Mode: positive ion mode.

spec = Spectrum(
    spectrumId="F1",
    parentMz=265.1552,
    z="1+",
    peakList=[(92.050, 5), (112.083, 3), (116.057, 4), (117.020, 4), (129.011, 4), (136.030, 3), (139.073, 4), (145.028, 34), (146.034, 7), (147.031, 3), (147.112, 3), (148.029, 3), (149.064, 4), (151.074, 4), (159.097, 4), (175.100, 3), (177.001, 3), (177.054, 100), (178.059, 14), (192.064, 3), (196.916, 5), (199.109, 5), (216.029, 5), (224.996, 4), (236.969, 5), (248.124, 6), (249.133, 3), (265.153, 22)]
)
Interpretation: C14H20N2O3, seen as [M+H]+; assigned to Feruloylputrescine, COc1cc(C=CC(=O)NCCCCN)ccc1O. Estimated probability 0.93. tR 87 s.
Assigned peaks: 92.050 C6H6N+; 145.028 C9H5O2+; 177.054 C10H9O3+ feruloyl acylium; 265.153 C14H21N2O3+ precursor
Possible structures for C14H20N2O3 [M+H]+ (probability): Feruloylputrescine, COc1cc(C=CC(=O)NCCCCN)ccc1O (0.93); not listed (0.07)

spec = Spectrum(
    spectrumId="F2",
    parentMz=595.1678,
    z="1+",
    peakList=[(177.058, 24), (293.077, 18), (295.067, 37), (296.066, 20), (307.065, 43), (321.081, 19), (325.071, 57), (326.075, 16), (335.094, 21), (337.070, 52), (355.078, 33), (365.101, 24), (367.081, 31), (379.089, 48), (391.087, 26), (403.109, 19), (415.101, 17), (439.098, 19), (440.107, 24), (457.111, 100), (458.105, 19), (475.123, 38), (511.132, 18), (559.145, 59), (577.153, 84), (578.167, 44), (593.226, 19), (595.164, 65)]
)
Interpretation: Ion formula C27H31O15+; adduct and structure open. Estimated probability 1.00. tR 96 s.
Assigned peaks: 293.077 C18H13O4+; 295.067 C10H15O10+; 307.065 C11H15O10+; 321.081 C12H17O10+; 325.071 C18H13O6+; 335.094 C13H19O10+; 337.070 C19H13O6+; 355.078 C19H15O7+; 365.101 C21H17O6+; 367.081 C20H15O7+; 379.089 C14H19O12+; 391.087 C15H19O12+; 403.109 C13H23O14+; 415.101 C21H19O9+; 457.111 C23H21O10+; 475.123 C23H23O11+; 559.145 C27H27O13+; 577.153 C27H29O14+; 595.164 C27H31O15+ precursor

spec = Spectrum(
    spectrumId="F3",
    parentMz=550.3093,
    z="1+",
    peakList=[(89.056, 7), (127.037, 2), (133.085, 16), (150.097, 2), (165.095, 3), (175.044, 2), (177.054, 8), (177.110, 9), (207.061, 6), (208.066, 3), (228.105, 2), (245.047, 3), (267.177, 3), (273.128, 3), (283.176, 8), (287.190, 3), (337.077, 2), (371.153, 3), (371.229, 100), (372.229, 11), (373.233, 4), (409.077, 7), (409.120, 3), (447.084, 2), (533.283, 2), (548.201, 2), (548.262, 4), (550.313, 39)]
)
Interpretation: Ion formula C22H48NO14+; adduct and structure open. Estimated probability 0.97. tR 100 s.
Assigned peaks: 133.085 C6H13O3+; 177.054 C10H9O3+; 177.110 C8H17O4+; 283.176 C12H27O7+

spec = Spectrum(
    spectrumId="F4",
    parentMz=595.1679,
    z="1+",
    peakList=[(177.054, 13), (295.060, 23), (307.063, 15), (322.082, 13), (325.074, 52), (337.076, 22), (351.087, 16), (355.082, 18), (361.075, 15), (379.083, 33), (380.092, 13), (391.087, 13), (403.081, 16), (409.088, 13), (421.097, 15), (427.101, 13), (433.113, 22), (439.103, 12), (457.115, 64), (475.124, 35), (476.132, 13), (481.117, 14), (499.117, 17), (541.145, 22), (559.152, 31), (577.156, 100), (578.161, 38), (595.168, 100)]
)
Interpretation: Formula C27H30O15, ion [M+H]+. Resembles Vicenin 2 (O=c1cc(-c2ccc(O)cc2)oc2c(C3OC(CO)C(O)C(O)C3O)c(O)c(C3OC(CO)C(O)C(O)C3O)c(O)c12) but not peak for peak; possibly an isomer. tR 103 s.
Assigned peaks: 295.060 C17H11O5+; 307.063 C11H15O10+; 325.074 C11H17O11+; 337.076 C12H17O11+; 351.087 C20H15O6+; 355.082 C19H15O7+; 361.075 C14H17O11+; 379.083 C14H19O12+; 391.087 C15H19O12+; 421.097 C16H21O13+; 427.101 C22H19O9+; 439.103 C16H23O14+; 475.124 C23H23O11+; 481.117 C18H25O15+; 577.156 C27H29O14+; 595.168 C27H31O15+ precursor

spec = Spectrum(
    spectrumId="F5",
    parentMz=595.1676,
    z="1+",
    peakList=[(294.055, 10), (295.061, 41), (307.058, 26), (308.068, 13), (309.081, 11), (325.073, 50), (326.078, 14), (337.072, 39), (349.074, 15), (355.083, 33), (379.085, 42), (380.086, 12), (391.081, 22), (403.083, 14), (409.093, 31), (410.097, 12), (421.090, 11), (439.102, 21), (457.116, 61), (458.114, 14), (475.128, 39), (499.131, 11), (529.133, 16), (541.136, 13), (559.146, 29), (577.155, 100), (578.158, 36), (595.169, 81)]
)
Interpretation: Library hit: Vicenin 2; C27H30O15; [M+H]+; O=c1cc(-c2ccc(O)cc2)oc2c(C3OC(CO)C(O)C(O)C3O)c(O)c(C3OC(CO)C(O)C(O)C3O)c(O)c12. Stereochemistry is not determined. tR 106 s.
Assigned peaks: 295.061 C17H11O5+; 307.058 C18H11O5+; 309.081 C11H17O10+; 325.073 C11H17O11+; 349.074 C13H17O11+; 379.085 C14H19O12+; 403.083 C16H19O12+; 409.093 C15H21O13+; 439.102 C16H23O14+; 529.133 C26H25O12+; 541.136 C27H25O12+; 559.146 C27H27O13+; 577.155 C27H29O14+; 595.169 C27H31O15+ precursor

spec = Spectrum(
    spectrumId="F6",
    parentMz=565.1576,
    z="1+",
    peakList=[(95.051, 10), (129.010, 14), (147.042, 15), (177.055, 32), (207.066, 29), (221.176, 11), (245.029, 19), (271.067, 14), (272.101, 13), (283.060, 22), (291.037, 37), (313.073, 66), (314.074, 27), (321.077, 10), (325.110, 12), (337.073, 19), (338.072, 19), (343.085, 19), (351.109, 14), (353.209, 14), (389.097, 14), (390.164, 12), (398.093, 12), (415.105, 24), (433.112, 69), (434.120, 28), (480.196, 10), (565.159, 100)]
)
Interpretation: Ion formula C26H29O14+; adduct and structure open. Estimated probability 0.91. tR 106 s.
Assigned peaks: 147.042 C9H7O2+; 177.055 C10H9O3+; 207.066 C11H11O4+; 245.029 C9H9O8+; 271.067 C8H15O10+; 283.060 C16H11O5+; 321.077 C19H13O5+; 325.110 C12H21O10+; 337.073 C12H17O11+; 343.085 C11H19O12+; 389.097 C23H17O6+; 433.112 C21H21O10+; 565.159 C26H29O14+ precursor

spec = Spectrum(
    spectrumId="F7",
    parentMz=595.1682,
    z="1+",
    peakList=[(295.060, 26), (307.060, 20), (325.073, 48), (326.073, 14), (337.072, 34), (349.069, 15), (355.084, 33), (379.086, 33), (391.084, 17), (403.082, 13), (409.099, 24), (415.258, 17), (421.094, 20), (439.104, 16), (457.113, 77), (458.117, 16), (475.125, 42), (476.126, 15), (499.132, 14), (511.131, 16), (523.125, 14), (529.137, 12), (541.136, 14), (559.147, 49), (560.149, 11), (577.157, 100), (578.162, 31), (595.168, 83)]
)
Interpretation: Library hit: Vicenin 2; C27H30O15; [M+H]+; O=c1cc(-c2ccc(O)cc2)oc2c(C3OC(CO)C(O)C(O)C3O)c(O)c(C3OC(CO)C(O)C(O)C3O)c(O)c12. tR 107 s.
Assigned peaks: 295.060 C17H11O5+; 307.060 C18H11O5+; 325.073 C11H17O11+; 337.072 C19H13O6+; 355.084 C12H19O12+; 379.086 C14H19O12+; 391.084 C15H19O12+; 403.082 C16H19O12+; 421.094 C16H21O13+; 439.104 C16H23O14+; 475.125 C23H23O11+; 523.125 C27H23O11+; 529.137 C26H25O12+; 541.136 C27H25O12+; 559.147 C27H27O13+; 577.157 C27H29O14+; 595.168 C27H31O15+ precursor

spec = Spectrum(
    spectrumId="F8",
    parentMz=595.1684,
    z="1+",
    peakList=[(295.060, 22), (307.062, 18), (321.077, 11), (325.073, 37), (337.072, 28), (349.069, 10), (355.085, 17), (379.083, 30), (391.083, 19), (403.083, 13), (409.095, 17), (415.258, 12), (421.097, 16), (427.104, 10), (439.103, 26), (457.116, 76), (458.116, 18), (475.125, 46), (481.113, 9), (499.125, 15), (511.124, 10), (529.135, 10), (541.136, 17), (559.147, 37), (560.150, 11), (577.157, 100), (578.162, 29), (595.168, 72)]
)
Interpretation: Level 2: Vicenin 2 | C27H30O15 | [M+H]+ | O=c1cc(-c2ccc(O)cc2)oc2c(C3OC(CO)C(O)C(O)C3O)c(O)c(C3OC(CO)C(O)C(O)C3O)c(O)c12 A positional isomer or stereoisomer could give the same spectrum. tR 108 s.
Assigned peaks: 295.060 C17H11O5+; 307.062 C11H15O10+; 321.077 C19H13O5+; 355.085 C12H19O12+; 379.083 C14H19O12+; 391.083 C15H19O12+; 403.083 C16H19O12+; 409.095 C15H21O13+; 421.097 C16H21O13+; 439.103 C16H23O14+; 457.116 C16H25O15+; 475.125 C23H23O11+; 499.125 C25H23O11+; 511.124 C26H23O11+; 529.135 C26H25O12+; 541.136 C27H25O12+; 559.147 C27H27O13+; 577.157 C27H29O14+; 595.168 C27H31O15+ precursor

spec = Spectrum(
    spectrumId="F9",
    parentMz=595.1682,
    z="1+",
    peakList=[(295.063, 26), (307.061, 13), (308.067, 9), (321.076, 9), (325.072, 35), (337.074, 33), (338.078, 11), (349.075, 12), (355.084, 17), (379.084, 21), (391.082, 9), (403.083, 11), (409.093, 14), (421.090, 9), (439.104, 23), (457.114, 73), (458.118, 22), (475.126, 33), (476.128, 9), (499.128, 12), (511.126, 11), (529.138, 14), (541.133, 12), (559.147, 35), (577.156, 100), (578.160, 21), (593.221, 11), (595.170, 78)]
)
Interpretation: Level 2: Vicenin 2 | C27H30O15 | [M+H]+ | O=c1cc(-c2ccc(O)cc2)oc2c(C3OC(CO)C(O)C(O)C3O)c(O)c(C3OC(CO)C(O)C(O)C3O)c(O)c12. tR 109 s.
Assigned peaks: 295.063 C10H15O10+; 307.061 C18H11O5+; 321.076 C19H13O5+; 337.074 C12H17O11+; 349.075 C13H17O11+; 355.084 C12H19O12+; 379.084 C14H19O12+; 391.082 C15H19O12+; 403.083 C16H19O12+; 409.093 C15H21O13+; 439.104 C16H23O14+; 511.126 C26H23O11+; 541.133 C27H25O12+; 559.147 C27H27O13+; 577.156 C27H29O14+; 595.170 C27H31O15+ precursor

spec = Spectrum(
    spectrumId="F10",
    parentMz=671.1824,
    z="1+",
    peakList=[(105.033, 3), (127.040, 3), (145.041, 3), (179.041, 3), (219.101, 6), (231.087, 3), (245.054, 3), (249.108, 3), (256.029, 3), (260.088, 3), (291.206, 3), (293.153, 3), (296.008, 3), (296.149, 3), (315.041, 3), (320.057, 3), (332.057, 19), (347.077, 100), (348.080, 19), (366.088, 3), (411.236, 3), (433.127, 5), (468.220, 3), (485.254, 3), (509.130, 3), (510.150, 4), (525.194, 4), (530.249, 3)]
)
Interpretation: C29H34O18, [M+H]+: Spinacetin 3-gentiobioside or an isomer (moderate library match). COc1cc(-c2oc3cc(O)c(OC)c(O)c3c(=O)c2OC2OC(COC3OC(CO)C(O)C(O)C3O)C(O)C(O)C2O)ccc1O. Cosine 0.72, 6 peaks. tR 124 s.
Assigned peaks: 127.040 C6H7O3+; 347.077 C17H15O8+; 509.130 C23H25O13+

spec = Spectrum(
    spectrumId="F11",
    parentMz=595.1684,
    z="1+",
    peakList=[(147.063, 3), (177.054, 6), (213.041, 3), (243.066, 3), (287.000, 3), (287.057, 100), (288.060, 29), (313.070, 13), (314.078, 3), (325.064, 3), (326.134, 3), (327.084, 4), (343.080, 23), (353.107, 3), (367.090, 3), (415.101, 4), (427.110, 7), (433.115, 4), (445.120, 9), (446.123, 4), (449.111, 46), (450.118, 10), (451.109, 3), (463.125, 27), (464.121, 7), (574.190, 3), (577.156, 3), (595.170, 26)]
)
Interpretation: Ion formula C27H31O15+; adduct and structure open. Estimated probability 1.00. tR 137 s.
Assigned peaks: 177.054 C10H9O3+; 287.057 C15H11O6+; 313.070 C17H13O6+; 343.080 C18H15O7+; 427.110 C15H23O14+; 445.120 C15H25O15+; 463.125 C22H23O11+; 595.170 C27H31O15+ precursor

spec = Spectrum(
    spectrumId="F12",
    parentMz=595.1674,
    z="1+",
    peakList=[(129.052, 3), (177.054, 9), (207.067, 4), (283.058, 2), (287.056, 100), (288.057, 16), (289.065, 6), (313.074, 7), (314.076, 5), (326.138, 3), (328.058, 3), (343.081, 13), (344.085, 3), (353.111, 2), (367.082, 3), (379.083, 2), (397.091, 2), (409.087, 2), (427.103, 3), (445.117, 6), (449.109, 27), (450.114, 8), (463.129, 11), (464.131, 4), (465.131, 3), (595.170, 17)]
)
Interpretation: Level 3: C27H30O15 | [M+H]+ | kaempferol-3-O-rutinoside or isomer | CC1OC(OCC2OC(Oc3c(-c4ccc(O)cc4)oc4cc(O)cc(O)c4c3=O)C(O)C(O)C2O)C(O)C(O)C1O. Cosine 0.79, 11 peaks. tR 139 s.
Assigned peaks: 287.056 C15H11O6+; 449.109 C21H21O11+; 595.170 C27H31O15+ precursor

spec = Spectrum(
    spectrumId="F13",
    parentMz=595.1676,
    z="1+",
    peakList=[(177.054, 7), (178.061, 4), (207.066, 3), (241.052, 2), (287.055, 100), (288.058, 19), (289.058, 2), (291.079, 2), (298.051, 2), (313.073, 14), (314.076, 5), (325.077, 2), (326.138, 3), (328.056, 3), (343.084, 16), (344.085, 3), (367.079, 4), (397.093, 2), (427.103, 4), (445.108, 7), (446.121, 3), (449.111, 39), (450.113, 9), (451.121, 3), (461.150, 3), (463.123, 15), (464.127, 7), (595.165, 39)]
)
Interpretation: Ion formula C27H31O15+; adduct and structure open. Estimated probability 1.00. tR 140 s.
Assigned peaks: 177.054 C10H9O3+; 287.055 C15H11O6+; 313.073 C10H17O11+; 343.084 C11H19O12+; 367.079 C20H15O7+; 445.108 C22H21O10+; 463.123 C22H23O11+; 595.165 C27H31O15+ precursor

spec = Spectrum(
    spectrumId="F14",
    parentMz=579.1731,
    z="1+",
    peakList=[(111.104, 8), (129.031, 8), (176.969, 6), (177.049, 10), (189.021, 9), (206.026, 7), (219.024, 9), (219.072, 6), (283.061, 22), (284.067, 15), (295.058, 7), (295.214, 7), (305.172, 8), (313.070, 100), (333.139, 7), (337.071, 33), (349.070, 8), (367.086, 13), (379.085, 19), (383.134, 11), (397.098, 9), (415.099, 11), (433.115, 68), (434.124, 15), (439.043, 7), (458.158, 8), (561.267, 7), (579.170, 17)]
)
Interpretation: [M+H]+ of C27H30O14: Vitexin-2''-O-rhamnoside, CC1OC(OC2C(c3c(O)cc(O)c4c(=O)cc(-c5ccc(O)cc5)oc34)OC(CO)C(O)C2O)C(O)C(O)C1O, or an isomer much like it. Estimated probability 0.93. tR 140 s.
Assigned peaks: 283.061 C16H11O5+; 295.058 C17H11O5+; 305.172 C18H25O4+; 313.070 C17H13O6+; 337.071 C19H13O6+; 367.086 C13H19O12+; 379.085 C14H19O12+; 383.134 C18H23O9+; 397.098 C14H21O13+; 415.099 C21H19O9+; 433.115 C21H21O10+; 579.170 C27H31O14+ precursor
Possible structures for C27H30O14 [M+H]+ (probability): Vitexin-2''-O-rhamnoside, CC1OC(OC2C(c3c(O)cc(O)c4c(=O)cc(-c5ccc(O)cc5)oc34)OC(CO)C(O)C2O)C(O)C(O)C1O (0.46); not listed (0.54)

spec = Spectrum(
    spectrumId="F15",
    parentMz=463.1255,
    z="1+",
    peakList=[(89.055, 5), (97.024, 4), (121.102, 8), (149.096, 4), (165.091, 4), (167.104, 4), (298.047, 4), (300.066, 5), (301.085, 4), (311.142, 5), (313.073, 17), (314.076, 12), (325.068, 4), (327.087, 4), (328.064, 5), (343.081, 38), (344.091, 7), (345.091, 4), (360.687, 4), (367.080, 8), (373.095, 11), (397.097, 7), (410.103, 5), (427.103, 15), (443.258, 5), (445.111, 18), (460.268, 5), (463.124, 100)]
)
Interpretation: Ion formula C22H23O11+; adduct and structure open. Estimated probability 0.96. tR 143 s.
Assigned peaks: 121.102 C9H13+; 149.096 C10H13O+; 165.091 C10H13O2+; 167.104 C10H15O2+; 301.085 C20H13O3+; 313.073 C10H17O11+; 325.068 C18H13O6+; 327.087 C18H15O6+; 343.081 C18H15O7+; 367.080 C20H15O7+; 427.103 C22H19O9+; 445.111 C22H21O10+; 463.124 C22H23O11+ precursor

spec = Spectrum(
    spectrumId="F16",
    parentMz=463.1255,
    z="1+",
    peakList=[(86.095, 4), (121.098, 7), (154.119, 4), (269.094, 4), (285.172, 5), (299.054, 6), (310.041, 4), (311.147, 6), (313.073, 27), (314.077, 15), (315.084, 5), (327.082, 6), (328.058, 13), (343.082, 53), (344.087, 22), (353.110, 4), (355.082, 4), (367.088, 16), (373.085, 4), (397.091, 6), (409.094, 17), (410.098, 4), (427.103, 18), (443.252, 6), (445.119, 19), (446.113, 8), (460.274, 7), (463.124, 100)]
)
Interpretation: Ion formula C22H23O11+; adduct and structure open. Estimated probability 1.00. tR 144 s.
Assigned peaks: 269.094 C20H13O+; 299.054 C16H11O6+; 313.073 C10H17O11+; 315.084 C17H15O6+; 327.082 C18H15O6+; 343.082 C18H15O7+; 355.082 C19H15O7+; 397.091 C21H17O8+; 427.103 C22H19O9+; 463.124 C22H23O11+ precursor

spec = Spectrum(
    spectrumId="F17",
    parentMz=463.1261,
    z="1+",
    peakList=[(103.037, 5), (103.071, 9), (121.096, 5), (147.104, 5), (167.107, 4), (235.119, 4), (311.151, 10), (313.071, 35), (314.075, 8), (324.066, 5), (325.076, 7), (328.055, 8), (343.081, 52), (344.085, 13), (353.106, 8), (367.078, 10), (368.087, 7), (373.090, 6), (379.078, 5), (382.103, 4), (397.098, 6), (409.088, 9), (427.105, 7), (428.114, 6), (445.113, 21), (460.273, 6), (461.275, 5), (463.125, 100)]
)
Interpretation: Ion formula C22H23O11+; adduct and structure open. Estimated probability 1.00. tR 145 s.
Assigned peaks: 167.107 C10H15O2+; 313.071 C17H13O6+; 325.076 C11H17O11+; 343.081 C18H15O7+; 367.078 C20H15O7+; 373.090 C19H17O8+; 379.078 C21H15O7+; 409.088 C22H17O8+; 445.113 C22H21O10+; 463.125 C22H23O11+ precursor

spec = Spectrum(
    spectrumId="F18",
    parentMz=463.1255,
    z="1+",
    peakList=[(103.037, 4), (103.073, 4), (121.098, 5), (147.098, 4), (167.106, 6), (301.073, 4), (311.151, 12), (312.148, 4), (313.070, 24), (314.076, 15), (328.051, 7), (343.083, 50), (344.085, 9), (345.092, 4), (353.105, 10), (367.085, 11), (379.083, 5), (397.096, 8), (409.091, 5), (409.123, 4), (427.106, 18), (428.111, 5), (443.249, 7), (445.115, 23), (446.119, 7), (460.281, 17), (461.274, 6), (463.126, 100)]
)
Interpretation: Ion formula C22H23O11+; adduct and structure open. Likely class: Flavonoids. Estimated probability 1.00. tR 146 s.
Assigned peaks: 103.037 C4H7O3+; 167.106 C10H15O2+; 313.070 C17H13O6+; 343.083 C18H15O7+; 345.092 C18H17O7+; 379.083 C21H15O7+; 409.091 C22H17O8+; 445.115 C22H21O10+; 463.126 C22H23O11+ precursor

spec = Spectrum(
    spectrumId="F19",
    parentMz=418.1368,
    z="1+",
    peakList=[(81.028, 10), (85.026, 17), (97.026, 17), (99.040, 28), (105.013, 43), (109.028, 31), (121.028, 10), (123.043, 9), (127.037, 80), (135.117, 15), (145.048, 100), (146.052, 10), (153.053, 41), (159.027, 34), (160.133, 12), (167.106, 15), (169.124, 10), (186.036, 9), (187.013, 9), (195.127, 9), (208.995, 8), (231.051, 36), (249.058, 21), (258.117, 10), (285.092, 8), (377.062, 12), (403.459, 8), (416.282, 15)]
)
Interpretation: Ion C17H24NO11+, likely [M+NH4]+ of C17H20O11; structure open. Likely class: Organooxygen compounds. Estimated probability 0.94. tR 149 s.
Assigned peaks: 109.028 C6H5O2+; 121.028 C7H5O2+; 123.043 C7H7O2+; 127.037 C6H7O3+; 135.117 C10H15+; 145.048 C6H9O4+; 153.053 C8H9O3+; 159.027 C6H7O5+; 160.133 C8H18NO2+; 167.106 C10H15O2+; 231.051 C9H11O7+; 249.058 C9H13O8+
Possible structures for C17H20O11 [M+NH4]+ (probability): COC(=O)c1ccccc1OC1OC(COC(=O)CC(=O)O)C(O)C(O)C1O (in silico) (0.11); not listed (0.89)

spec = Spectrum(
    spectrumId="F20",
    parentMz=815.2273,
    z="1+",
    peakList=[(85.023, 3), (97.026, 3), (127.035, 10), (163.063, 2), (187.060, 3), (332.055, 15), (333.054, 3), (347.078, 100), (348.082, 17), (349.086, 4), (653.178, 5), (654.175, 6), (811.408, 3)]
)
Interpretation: Ion C35H43O22+, likely [M+H]+ of C35H42O22; structure open. Estimated probability 0.94. tR 149 s.
Possible structures for C35H42O22 [M+H]+ (probability): COc1cc(-c2oc3c(OC)c(O)cc(O)c3c(=O)c2OC2OC(COC(=O)CC(C)(O)CC(=O)OC3OC(CO)C(O)C(O)C3O)C(O)C(O)C2O)ccc1O (0.16); not listed (0.84)

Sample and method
Source: Citrus sinensis
Mass spectrometer: maXis 4G
Extract: ethanol (100%)
Material: leaf
Data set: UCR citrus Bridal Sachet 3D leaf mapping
